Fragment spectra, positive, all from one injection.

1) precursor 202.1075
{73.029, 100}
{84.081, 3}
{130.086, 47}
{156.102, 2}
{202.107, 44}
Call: The ion is C9H16NO4+. Likely class: Carboxylic acids and derivatives. tR 12.9 min.
Peak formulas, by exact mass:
  73.029 = C3H5O2+
  130.086 = C6H12NO2+
  202.107 = C9H16NO4+ precursor

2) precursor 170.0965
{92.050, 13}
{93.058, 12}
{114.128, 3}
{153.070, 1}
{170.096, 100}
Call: The ion is C12H12N+. tR 12.9 min.
Peak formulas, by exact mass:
  92.050 = C6H6N+
  93.058 = C6H7N+•
  153.070 = C12H9+
  170.096 = C12H12N+ precursor

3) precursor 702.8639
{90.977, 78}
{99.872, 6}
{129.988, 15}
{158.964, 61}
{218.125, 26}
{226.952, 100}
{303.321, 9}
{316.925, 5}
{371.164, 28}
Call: Unassigned. tR 12.9 min.

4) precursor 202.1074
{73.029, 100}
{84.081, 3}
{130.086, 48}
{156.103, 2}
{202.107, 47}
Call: The ion is C9H16NO4+. Likely class: Carboxylic acids and derivatives. tR 13.0 min.
Peak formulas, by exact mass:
  73.029 = C3H5O2+
  130.086 = C6H12NO2+
  202.107 = C9H16NO4+ precursor

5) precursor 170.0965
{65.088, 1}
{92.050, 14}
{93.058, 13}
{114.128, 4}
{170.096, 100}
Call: The ion is C12H12N+. tR 13.0 min.
Peak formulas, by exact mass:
  92.050 = C6H6N+
  93.058 = C6H7N+•
  170.096 = C12H12N+ precursor

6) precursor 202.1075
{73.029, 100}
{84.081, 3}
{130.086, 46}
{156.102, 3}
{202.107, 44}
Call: The ion is C9H16NO4+. tR 13.1 min.
Peak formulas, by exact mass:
  73.029 = C3H5O2+
  130.086 = C6H12NO2+
  202.107 = C9H16NO4+ precursor

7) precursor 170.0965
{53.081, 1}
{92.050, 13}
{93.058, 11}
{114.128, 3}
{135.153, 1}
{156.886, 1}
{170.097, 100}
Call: The ion is C12H12N+. Likely class: Benzene and substituted derivatives. tR 13.1 min.
Peak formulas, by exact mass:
  92.050 = C6H6N+
  93.058 = C6H7N+•
  170.097 = C12H12N+ precursor

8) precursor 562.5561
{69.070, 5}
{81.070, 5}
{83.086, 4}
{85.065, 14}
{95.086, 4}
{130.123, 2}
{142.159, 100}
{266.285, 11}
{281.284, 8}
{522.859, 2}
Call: Best ion formula, uncertain: C37H72NO2+. tR 13.1 min.
Peak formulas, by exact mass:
  69.070 = C5H9+
  81.070 = C6H9+
  83.086 = C6H11+
  85.065 = C5H9O+
  142.159 = C9H20N+
  266.285 = C18H36N+
  281.284 = C19H37O+

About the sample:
Source given for the study: environmental samples
Instrument: Q Exactive HF
Preparation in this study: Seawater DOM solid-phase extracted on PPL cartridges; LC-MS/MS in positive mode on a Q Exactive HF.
Run details: extract: PPL solid-phase extraction; method: LC-MS/MS positive mode, Q Exactive HF; setting: ocean cast 12; material: seawater dissolved organic matter
Study: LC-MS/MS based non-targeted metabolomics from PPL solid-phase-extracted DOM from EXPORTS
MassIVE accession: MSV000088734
